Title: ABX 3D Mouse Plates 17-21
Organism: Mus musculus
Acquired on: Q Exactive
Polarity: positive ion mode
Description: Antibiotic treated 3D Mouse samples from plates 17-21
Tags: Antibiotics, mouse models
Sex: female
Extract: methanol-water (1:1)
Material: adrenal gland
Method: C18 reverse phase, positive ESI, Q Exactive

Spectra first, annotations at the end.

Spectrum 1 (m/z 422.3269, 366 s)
60.0814:16[C3H10N+] 67.0546:19[C5H7+] 81.0700:20[C6H9+] 85.0286:100[C4H5O2+] 95.0857:23[C7H11+] 109.1014:19[C8H13+] 123.1168:3 144.1026:4 333.1333:3 349.1462:14 367.1582:14 422.3259:54[precursor]
Spectrum 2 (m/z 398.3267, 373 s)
60.0813:12[C3H10N+] 85.0286:100[C4H5O2+] 144.1016:4[C7H14NO2+] 339.2532:4 398.3271:43[precursor]
Spectrum 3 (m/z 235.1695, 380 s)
57.0704:19[C4H9+] 121.1014:2[C9H13+] 123.0442:1 179.1069:29[C11H15O2+ (loss of C4H8)] 180.1098:1 235.1694:100[precursor]
Spectrum 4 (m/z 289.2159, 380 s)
91.0542:7[C7H7+] 93.0699:8[C7H9+] 105.0700:15[C8H9+] 117.0700:8[C9H9+] 119.0858:31[C9H11+] 131.0853:7[C10H11+] 133.1011:28[C10H13+] 147.1171:25[C11H15+] 159.1174:10[C12H15+] 173.1331:11[C13H17+] 186.8698:7 208.2046:7 265.8888:13 289.2164:100[precursor]
Spectrum 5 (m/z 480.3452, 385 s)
60.0812:8[C3H10N+] 86.0967:56[C5H12N+] 88.0393:11[C3H6NO2+] 104.1071:100[C5H14NO+] 125.0000:40[C2H6O4P+] 181.0257:20[C5H10O5P+] 184.0735:37[C5H15NO4P+] 240.1005:14[C8H19NO5P+] 339.2902:14[C21H39O3+] 480.3457:69[precursor]
Spectrum 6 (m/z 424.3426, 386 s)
55.0548:3 60.0813:15[C3H10N+] 69.0703:7[C5H9+] 83.0857:6[C6H11+] 85.0286:100[C4H5O2+] 97.1013:3 424.3424:42[precursor]
Spectrum 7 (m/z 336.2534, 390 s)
69.0705:13[C5H9+] 79.0547:7[C6H7+] 81.0700:12[C6H9+] 83.0858:7[C6H11+] 93.0701:10[C7H9+] 95.0858:13[C7H11+] 101.0669:5 109.1011:9[C8H13+] 119.0858:8[C9H11+] 131.1647:6 134.9355:6 226.7654:7 276.2321:10[C18H30NO+ (loss of C2H4O2)] 277.2154:11 294.2432:76[C18H32NO2+ (loss of C2H2O)] 313.3634:6 318.2435:14[C20H32NO2+ (loss of H2O)] 336.2537:100[precursor]
Spectrum 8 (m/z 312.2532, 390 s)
57.0704:4[C4H9+] 60.0449:37[C2H6NO+] 69.0703:7[C5H9+] 81.0705:5[C6H9+] 87.0808:4[C5H11O+] 97.1012:8[C7H13+] 114.1279:5[C7H16N+] 121.1566:5 235.2046:5 270.2431:25[C16H32NO2+ (loss of C2H2O)] 294.2403:6 312.2542:100[precursor]
Spectrum 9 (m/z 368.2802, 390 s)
81.0699:9[C6H9+] 131.0564:7 189.0050:13 201.0412:9 276.2336:9 308.2583:100[C19H34NO2+ (loss of C2H4O2)] 309.2645:7 350.2715:7 368.2800:15[precursor]
Spectrum 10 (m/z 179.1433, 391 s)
55.0549:12[C4H7+] 56.9653:29 67.0547:56[C5H7+] 79.0545:42[C6H7+] 81.0338:11[C5H5O+ (loss of C7H14)] 81.0701:65[C6H9+ (loss of C6H10O)] 83.0494:19[C5H7O+ (loss of C7H12)] 83.0858:15[C6H11+ (loss of C6H8O)] 91.0544:31[C7H7+ (loss of C5H12O)] 93.0700:28[C7H9+ (loss of C5H10O)] 95.0857:61[C7H11+ (loss of C5H8O)] 97.0649:30[C6H9O+ (loss of C6H10)] 97.9913:13 105.0701:21[C8H9+ (loss of C4H10O)] 109.1012:12[C8H13+ (loss of C4H6O)] 116.9720:29 119.0857:31[C9H11+ (loss of C3H8O)] 133.1013:25[C10H13+ (loss of C2H6O)] 155.9752:23 156.9697:21 161.1327:23[C12H17+ (loss of H2O)] 179.1432:100[precursor]
Spectrum 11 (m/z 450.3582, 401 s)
60.0813:21[C3H10N+] 67.0547:20[C5H7+] 76.9283:4 81.0702:27[C6H9+] 85.0286:100[C4H5O2+] 91.8821:5 95.0857:32[C7H11+] 96.0949:5 102.0165:5 109.1013:8[C8H13+] 274.8603:6 275.1434:6 450.3595:63[precursor]
Spectrum 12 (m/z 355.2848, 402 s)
55.0547:28[C4H7+] 57.0340:15[C3H5O+] 57.0704:49[C4H9+] 67.0546:66[C5H7+] 69.0703:54[C5H9+] 71.0859:67[C5H11+] 81.0701:98[C6H9+] 83.0857:72[C6H11+] 85.1013:29[C6H13+] 93.0700:25[C7H9+] 95.0857:100[C7H11+] 97.1014:49[C7H13+] 109.1013:56[C8H13+] 111.1169:27[C8H15+] 121.1012:22[C9H13+] 123.1172:28[C9H15+] 133.1007:9[C10H13+] 135.1168:26[C10H15+] 141.1269:10[C9H17O+] 155.1430:26[C10H19O+] 245.2270:25[C18H29+] 355.2841:78[precursor]

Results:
1 (422.3269): Composition C25H44NO4+; not identified further. Class: Fatty Acyls.
2 (398.3267): Level 3: CAR 16:1 | C23H43NO4 | [M+H]+.
3 (235.1695): Composition C15H23O2+; not identified further.
4 (289.2159): Composition C19H29O2+; not identified further. Confidence 0.93.
5 (480.3452): Likely formula C24H50NO6P ([M+H]+, ion C24H51NO6P+). Class: Glycerophospholipids. Confidence 0.96.
6 (424.3426): Composition C25H46NO4+; not identified further. Class: Fatty Acyls.
7 (336.2534): Composition C20H34NO3+; not identified further.
8 (312.2532): Composition C18H34NO3+; not identified further.
9 (368.2802): Composition C21H38NO4+; not identified further.
10 (179.1433): Composition C12H19O+; not identified further. Confidence 0.99.
11 (450.3582): Composition C27H48NO4+; not identified further. Class: Fatty Acyls.
12 (355.2848): Composition C21H39O4+; not identified further. Confidence 1.00.
